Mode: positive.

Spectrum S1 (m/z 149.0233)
strong (>30%): 121.0281 [C7H5O2+] 149.0233 [C8H5O3+ precursor]
medium (5-30%): 65.0386 [C5H5+] 81.0775 100.9586 121.0236
weak (<5%): 69.0569 69.0641 69.0662 121.0397
Interpretation: Ion formula C8H5O3+; adduct and structure open. Confidence 1.00. Elutes at 205 s.

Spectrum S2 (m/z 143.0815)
strong (>30%): 82.0651 [C5H8N+] 108.0444 [C6H6NO+] 125.0709 [C6H9N2O+] 126.0549 [C6H8NO2+]
medium (5-30%): 80.0494 [C5H6N+] 84.0444 [C4H6NO+] 98.0600 [C5H8NO+] 101.0709 [C4H9N2O+] 143.0816 [C6H11N2O2+ precursor]
weak (<5%): 70.0288
Interpretation: Ion C6H11N2O2+, likely [M+H]+ of C6H10N2O2; structure open. Confidence 0.97. Elutes at 207 s.

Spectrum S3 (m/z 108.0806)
strong (>30%): 108.0807 [C7H10N+ precursor]
medium (5-30%): 80.0495 [C5H6N+] 81.0446
weak (<5%): 81.0374 93.0574 [C6H7N+•]
Interpretation: Ion formula C7H10N+; adduct and structure open. Confidence 1.00. Elutes at 208 s.
Structure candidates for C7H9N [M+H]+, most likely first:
  3-ethylpyridine, CCc1cccnc1 0.14
  none of these 0.86

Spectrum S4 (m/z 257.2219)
strong (>30%): 142.1226 [C8H16NO+]
medium (5-30%): 141.1385 [C8H17N2+] 159.1492 [C8H19N2O+]
weak (<5%): 65.9573 71.0855 [C5H11+] 81.0648 152.9903 210.1782 222.1353 239.9848
Interpretation: Ion C14H29N2O2+, likely [M+H]+ of C14H28N2O2; structure open. Class: Fatty Acyls. Confidence 0.96. Elutes at 208 s.
Structure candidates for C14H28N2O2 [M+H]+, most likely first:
  N-[2-(hexanoylamino)ethyl]hexanamide, CCCCCC(=O)NCCNC(=O)CCCCC 0.20
  2-ethyl-N-[2-(2-ethylbutanoylamino)ethyl]butanamide, CCC(CC)C(=O)NCCNC(=O)C(CC)CC 0.06
  none of these 0.74

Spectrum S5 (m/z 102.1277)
strong (>30%): 102.1277 [C6H16N+ precursor]
medium (5-30%): 58.0653 [C3H8N+] 74.0964 [C4H12N+]
weak (<5%): 72.0808 [C4H10N+]
Interpretation: Ion C6H16N+, likely [M+H]+ of C6H15N; structure open. Class: Organonitrogen compounds. Confidence 0.92. Elutes at 208 s.
Structure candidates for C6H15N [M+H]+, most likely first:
  Triethylamine, CCN(CC)CC 0.45
  none of these 0.55

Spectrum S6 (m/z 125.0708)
strong (>30%): 82.0651 [C5H8N+] 84.0444 [C4H6NO+] 108.0444 [C6H6NO+] 125.0710 [C6H9N2O+ precursor]
medium (5-30%): 80.0494 [C5H6N+] 123.0551
weak (<5%): 81.0572 83.0604 [C4H7N2+] 98.0600 [C5H8NO+] 107.0603 [C6H7N2+]
Interpretation: Ion formula C6H9N2O+; adduct and structure open. Confidence 1.00. Elutes at 209 s.

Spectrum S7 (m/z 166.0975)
strong (>30%): 124.0870 [C6H10N3+] 166.0977 [C8H12N3O+ precursor]
medium (5-30%): 125.0710 [C6H9N2O+]
Interpretation: Ion C8H12N3O+, likely [M+H]+ of C8H11N3O; structure open. Class: Organonitrogen compounds. Confidence 0.99. Elutes at 209 s.
Structure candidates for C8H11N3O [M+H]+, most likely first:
  N-(4,6-dimethylpyrimidin-2-yl)acetamide, CC(=O)Nc1nc(C)cc(C)n1 0.05
  N-(2,5-dimethylpyrimidin-4-yl)acetamide, CC(=O)Nc1nc(C)ncc1C (in silico) 0.05
  none of these 0.90

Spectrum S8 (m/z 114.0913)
strong (>30%): 114.0914 [C6H12NO+ precursor]
medium (5-30%): 69.0699 [C5H9+] 79.0542 [C6H7+] 96.0808 [C6H10N+]
weak (<5%): 55.0545 [C4H7+] 67.0543 [C5H7+] 68.0495 [C4H6N+] 70.0654 [C4H8N+] 71.0491 [C4H7O+] 71.0855 [C5H11+] 72.0444 [C3H6NO+] 72.0807 [C4H10N+] 86.0712 86.0963 [C5H12N+] 97.0647 [C6H9O+]
Interpretation: Ion formula C6H12NO+; adduct and structure open. Confidence 1.00. Elutes at 211 s.

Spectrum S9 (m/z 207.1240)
strong (>30%): 165.1135 [C8H13N4+]
medium (5-30%): 59.0493 [C3H7O+] 73.0648 [C4H9O+] 83.0604 [C4H7N2+] 89.0597 124.0870 [C6H10N3+] 148.0870 [C8H10N3+] 166.0977 [C8H12N3O+] 207.1241 [C10H15N4O+ precursor]
weak (<5%): 57.0701 101.0962
Interpretation: Ion formula C10H15N4O+; adduct and structure open. Confidence 0.99. Elutes at 212 s.

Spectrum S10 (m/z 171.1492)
strong (>30%): 57.0701 [C4H9+] 72.0444 [C3H6NO+] 73.0284 89.0710 [C3H9N2O+] 101.0597 171.1492 [C9H19N2O+ precursor]
medium (5-30%): 55.0545 [C4H7+] 67.0543 [C5H7+] 69.0701 [C5H9+] 83.0855 [C6H11+] 93.0700 [C7H9+] 107.0859 [C8H11+] 109.1013 [C8H13+] 129.0911 136.0845
weak (<5%): 52.9616 77.8866 79.0546 [C6H7+]
Interpretation: Ion C9H19N2O+, likely [M+H]+ of C9H18N2O; structure open. Confidence 0.98. Elutes at 212 s.
Structure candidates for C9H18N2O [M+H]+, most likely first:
  3-Cyclohexyl-1,1-dimethylurea, CN(C)C(=O)NC1CCCCC1 0.27
  N,N,4,4,6-pentamethyl-5,6-dihydro-1,3-oxazin-2-amine, CC1CC(C)(C)N=C(N(C)C)O1 0.05
  none of these 0.68

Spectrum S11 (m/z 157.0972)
strong (>30%): 125.0710 [C6H9N2O+]
medium (5-30%): 82.0651 [C5H8N+] 108.0444 [C6H6NO+]
weak (<5%): 80.0495 [C5H6N+] 99.0553 [C4H7N2O+] 140.0706 157.0973 [C7H13N2O2+ precursor]
Interpretation: Ion C7H13N2O2+, likely [M+H]+ of C7H12N2O2; structure open. Confidence 0.86. Elutes at 212 s.

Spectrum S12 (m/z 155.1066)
strong (>30%): 67.0543 [C5H7+] 98.9842 109.1012 [C8H13+]
medium (5-30%): 55.0544 [C4H7+] 71.9319 79.0543 [C6H7+] 81.0699 [C6H9+] 83.0855 [C6H11+] 95.0855 [C7H11+] 97.0648 [C6H9O+] 111.0804 [C7H11O+] 126.0915 127.0754 [C7H11O2+]
Interpretation: Ion C9H15O2+, likely [M+H]+ of C9H14O2; structure open. Confidence 0.94. Elutes at 215 s.

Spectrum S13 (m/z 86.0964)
strong (>30%): 71.0731 86.0964 [C5H12N+ precursor]
medium (5-30%): 56.0497 [C3H6N+]
weak (<5%): 58.9775
Interpretation: Ion formula C5H12N+; adduct and structure open. Class: Organonitrogen compounds. Confidence 1.00. Elutes at 216 s.
Structure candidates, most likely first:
  n,n,n-trimethylethenaminium, C=C[N+](C)(C)C as [M]+ 0.30
  diethyl(methanidylidene)azanium, [CH-]=[N+](CC)CC as [M+H]+ 0.07
  1-(dimethylamino)propan-2-ol, CC(O)CN(C)C as [M+H-H2O]+ 0.06
  none of these 0.57

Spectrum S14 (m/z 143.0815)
strong (>30%): 82.0651 [C5H8N+] 108.0443 [C6H6NO+] 125.0710 [C6H9N2O+] 126.0549 [C6H8NO2+]
medium (5-30%): 80.0495 [C5H6N+] 84.0444 [C4H6NO+] 98.0601 [C5H8NO+] 101.0709 [C4H9N2O+] 143.0815 [C6H11N2O2+ precursor]
Interpretation: Ion C6H11N2O2+, likely [M+H]+ of C6H10N2O2; structure open. Confidence 0.97. Elutes at 217 s.

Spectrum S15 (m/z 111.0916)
strong (>30%): 111.0917 [C6H11N2+ precursor]
medium (5-30%): 70.0652 [C4H8N+] 83.0603 [C4H7N2+]
weak (<5%): 61.8915 69.0448 [C3H5N2+] 83.0631 96.0682
Interpretation: Ion formula C6H11N2+; adduct and structure open. Confidence 1.00. Elutes at 217 s.

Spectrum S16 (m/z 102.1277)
strong (>30%): 102.1277 [C6H16N+ precursor]
medium (5-30%): 58.0653 [C3H8N+] 72.0808 [C4H10N+] 74.0964 [C4H12N+]
Interpretation: Ion C6H16N+, likely [M+H]+ of C6H15N; structure open. Class: Organonitrogen compounds. Confidence 0.92. Elutes at 218 s.
Structure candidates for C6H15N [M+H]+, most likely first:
  Triethylamine, CCN(CC)CC 0.45
  none of these 0.55

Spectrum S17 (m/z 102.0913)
strong (>30%): 58.0653 [C3H8N+] 74.0964 [C4H12N+]
medium (5-30%): 72.0808 [C4H10N+]
weak (<5%): 102.0914 [C5H12NO+ precursor]
Interpretation: Ion formula C5H12NO+; adduct and structure open. Confidence 0.94. Elutes at 218 s.

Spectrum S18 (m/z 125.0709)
strong (>30%): 82.0651 [C5H8N+] 84.0444 [C4H6NO+] 108.0444 [C6H6NO+] 125.0709 [C6H9N2O+ precursor]
medium (5-30%): 80.0494 [C5H6N+] 98.0600 [C5H8NO+] 107.0602 [C6H7N2+]
weak (<5%): 53.0388 [C4H5+] 56.0497 83.0603 [C4H7N2+] 123.0552
Interpretation: Ion formula C6H9N2O+; adduct and structure open. Confidence 1.00. Elutes at 219 s.

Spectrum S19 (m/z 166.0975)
strong (>30%): 124.0870 [C6H10N3+] 166.0977 [C8H12N3O+ precursor]
medium (5-30%): 125.0710 [C6H9N2O+]
Interpretation: Ion C8H12N3O+, likely [M+H]+ of C8H11N3O; structure open. Class: Organonitrogen compounds. Confidence 0.99. Elutes at 219 s.
Structure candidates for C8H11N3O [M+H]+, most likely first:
  N-(2,5-dimethylpyrimidin-4-yl)acetamide, CC(=O)Nc1nc(C)ncc1C (in silico) 0.08
  N-(2,6-dimethylpyrimidin-4-yl)acetamide, CC(=O)Nc1cc(C)nc(C)n1 (in silico) 0.06
  N-(4,6-dimethylpyrimidin-2-yl)acetamide, CC(=O)Nc1nc(C)cc(C)n1 0.06
  none of these 0.80

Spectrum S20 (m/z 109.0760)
strong (>30%): 109.0761 [C6H9N2+ precursor]
medium (5-30%): 67.0542 [C5H7+] 68.0495 [C4H6N+] 79.0541
weak (<5%): 58.0376 64.9920 69.0116 81.0699
Interpretation: Ion formula C6H9N2+; adduct and structure open. Class: Diazines. Confidence 1.00. Elutes at 219 s.

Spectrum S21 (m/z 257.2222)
strong (>30%): 142.1226 [C8H16NO+]
medium (5-30%): 125.0710 [C6H9N2O+] 141.1386 [C8H17N2+] 159.1492 [C8H19N2O+]
weak (<5%): 71.0856 [C5H11+] 80.9606 91.8788 117.0129 157.0908 166.1646
Interpretation: Ion C14H29N2O2+, likely [M+H]+ of C14H28N2O2; structure open. Class: Fatty Acyls. Confidence 0.96. Elutes at 219 s.
Structure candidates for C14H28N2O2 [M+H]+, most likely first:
  N-[2-(hexanoylamino)ethyl]hexanamide, CCCCCC(=O)NCCNC(=O)CCCCC 0.20
  2-ethyl-N-[2-(2-ethylbutanoylamino)ethyl]butanamide, CCC(CC)C(=O)NCCNC(=O)C(CC)CC 0.06
  none of these 0.74

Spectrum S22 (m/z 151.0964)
strong (>30%): 89.0597 [C4H9O2+]
weak (<5%): 90.8632 95.0857 151.0976 [C6H15O4+ precursor]
Interpretation: Ion C6H15O4+, likely [M+H]+ of C6H14O4; structure open. Class: Organooxygen compounds. Confidence 0.93. Elutes at 221 s.
Structure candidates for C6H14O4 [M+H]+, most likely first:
  Triethylene glycol, OCCOCCOCCO 0.48
  none of these 0.52

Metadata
Organism: Komagataella phaffii
Acquired on: Q Exactive HF
Study design: Untargeted HILIC LC-MS/MS metabolomics of the yeast Komagataella phaffii, acquired in positive ion mode on a Q Exactive HF. The dataset holds a single run and supports no comparison between groups.
Method: HILIC BEH Amide, positive mode, Q Exactive HF, ddMS2
Data set: Komagataella phaffii metabolites BEH Amide 10mM HCOONH4 17min
MassIVE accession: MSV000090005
